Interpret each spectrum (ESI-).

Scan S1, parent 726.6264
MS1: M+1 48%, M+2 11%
# Top, >50%
680.620 [C42H82NO5- loss of CH2O2]
# High, 15-50%
383.353 [C24H47O3-] 279.233 [C18H31O2-]
# Mid, 4-15%
438.395 [C27H52NO3-] 426.396 [C26H52NO3-] 337.348 [C23H45O-] 382.370 [C24H48NO2-] 265.218 [C17H29O2-]
# Low, <4%
662.610 282.244 424.380
What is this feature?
Composition C43H84NO7-; not identified further. (p = 1.00). tR 12.9 min. CE 30.

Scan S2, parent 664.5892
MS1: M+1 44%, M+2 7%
# Top, >50%
588.572 [C39H74NO2- loss of C2H4O3] 366.374 [C24H48NO-]
# High, 15-50%
233.191 [C16H25O-] 392.390 [C26H50NO-] 618.585 [C40H76NO3- loss of CH2O2] 261.147 446.137 251.201 [C16H27O2-] 395.237
# Mid, 4-15%
473.159 282.101 242.290
Best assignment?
Composition C41H78NO5-; not identified further. (p = 0.99). tR 12.9 min. CE 30.

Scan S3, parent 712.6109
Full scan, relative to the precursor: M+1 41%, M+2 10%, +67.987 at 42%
# Top, >50%
666.605 [C41H80NO5- loss of CH2O2]
# High, 15-50%
369.338 [C23H45O3-]
# Mid, 4-15%
412.380 [C25H50NO3-] 424.380 [C26H50NO3-] 368.354 [C23H46NO2-] 323.332 [C22H43O-] 265.218 [C17H29O2-] 89.024 [C3H5O3-] 406.125 406.055 599.232 406.090 695.063
# Low, <4%
181.863 266.710 251.152 172.836 88.922
Which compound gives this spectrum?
Composition C42H82NO7-; not identified further. Class: Sphingolipids. (p = 1.00). tR 12.7 min. CE 30.

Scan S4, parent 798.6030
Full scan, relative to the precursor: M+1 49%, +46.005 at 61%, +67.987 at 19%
# Top, >50%
279.233 [C18H31O2-]
# High, 15-50%
339.327 [C22H43O2-] 281.249 [C18H33O2-]
# Low, <4%
140.012 730.573 536.373
Annotation?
PE 18:2_22:0, C45H86NO8P, [M-H]-; phosphatidylethanolamine by its class-specific fragments. Double-bond positions are not determined. tR 12.8 min. CE 30.

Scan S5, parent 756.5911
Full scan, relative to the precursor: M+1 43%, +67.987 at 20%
# Top, >50%
279.233 [C18H31O2-]
# Mid, 4-15%
494.362 [C25H53NO6P-]
# Low, <4%
756.592 [C43H83NO7P- precursor] 476.351 280.236
Which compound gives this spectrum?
Composition C43H83NO7P-; not identified further. Class: Glycerophospholipids. (p = 1.00). tR 12.8 min. CE 30.

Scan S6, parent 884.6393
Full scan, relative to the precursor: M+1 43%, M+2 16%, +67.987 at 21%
# Top, >50%
279.233 [C18H31O2-]
# High, 15-50%
337.311 [C22H41O2-] 112.985
# Mid, 4-15%
824.622 249.901 197.072 752.744 716.351 374.686 81.988
Which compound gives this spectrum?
[M+HCOO]- of PC 18:2_22:1, C48H90NO8P (rule-based lipid annotation). tR 13.0 min. CE 30.

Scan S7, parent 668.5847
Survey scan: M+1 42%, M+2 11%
# Top, >50%
622.578 [C39H76NO4- loss of CH2O2]
# Mid, 4-15%
574.557 [C38H72NO2- loss of C2H6O4] 394.369 [C25H48NO2-]
# Low, <4%
604.567 408.385 323.332 240.234 410.364 369.339 383.353 590.553
Best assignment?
Composition C40H78NO6-; not identified further. Class: Fatty Acyls. (p = 1.00). tR 12.6 min. CE 30.

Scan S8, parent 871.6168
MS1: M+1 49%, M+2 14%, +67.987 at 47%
# Top, >50%
112.986 [C2H2NaO4-]
# High, 15-50%
743.609
# Low, <4%
481.367 253.748 414.999 343.783 192.912 407.047 78.000 299.918 378.760 215.251 316.784 221.222 156.022
Best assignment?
Composition C45H89N2NaO10P-; not identified further. This ion alone may not settle the call. (p = 0.91). tR 12.9 min. CE 30.

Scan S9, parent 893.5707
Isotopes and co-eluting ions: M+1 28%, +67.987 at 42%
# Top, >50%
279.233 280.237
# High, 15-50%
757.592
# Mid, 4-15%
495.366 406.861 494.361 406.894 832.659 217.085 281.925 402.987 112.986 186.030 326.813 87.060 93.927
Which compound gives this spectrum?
Unassigned. tR 12.7 min. CE 30.

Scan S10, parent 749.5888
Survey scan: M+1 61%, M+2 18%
# Top, >50%
749.588 [C52H77O3- precursor]
# Mid, 4-15%
705.599 [C51H77O- loss of CO2]
# Low, <4%
150.032 [C8H6O3-•] 204.079 [C12H12O3-•] 203.071 [C12H11O3-] 360.246 [C26H32O-•] 623.484 [C44H63O2- loss of C8H14O] 171.851 400.076 412.448 115.075 77.929 90.032
Best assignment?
Ion C52H77O3-, likely [M-H]- of C52H78O3; structure open. Class: Prenol lipids. (p = 0.93). tR 12.9 min. CE 30.
Possible structures for C52H78O3 [M-H]- (probability): 4-hydroxy-3-all-trans-nonaprenylbenzoic acid, CC(C)=CCCC(C)=CCCC(C)=CCCC(C)=CCCC(C)=CCCC(C)=CCCC(C)=CCCC(C)=CCCC(C)=CCc1cc(C(=O)O)ccc1O (0.46); none of these (0.54)

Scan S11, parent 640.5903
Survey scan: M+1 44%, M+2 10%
# Top, >50%
594.583 [C38H76NO3- loss of CH2O2]
# High, 15-50%
364.359 [C24H46NO-]
# Mid, 4-15%
562.557 [C37H72NO2- loss of C2H6O3] 546.564 [C37H72NO- loss of C2H6O4] 339.327 [C22H43O2-]
# Low, <4%
321.316 211.207 392.390 338.344 380.354 409.911 378.371 96.121
What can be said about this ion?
Composition C39H78NO5-; not identified further. Class: Sphingolipids. (p = 1.00). tR 12.9 min. CE 30.

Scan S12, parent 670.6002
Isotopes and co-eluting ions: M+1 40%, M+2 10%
# Top, >50%
624.594 [C39H78NO4- loss of CH2O2]
# Low, <4%
606.583 272.259 323.332 337.347 394.369 258.244 408.384
Identity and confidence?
Composition C40H80NO6-; not identified further. Class: Sphingolipids. (p = 1.00). tR 12.9 min. CE 30.

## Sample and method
Organism or sample type: Helicoverpa armigera
MS platform: Thermo Fusion Tribrid Orbitrap
Method: negative mode
Material: whole larvae
Medium: artificial diet
Treatment: artificial diet (control)
Time: mid response (12-24 h)
Run details: sample source: Mid
Dataset: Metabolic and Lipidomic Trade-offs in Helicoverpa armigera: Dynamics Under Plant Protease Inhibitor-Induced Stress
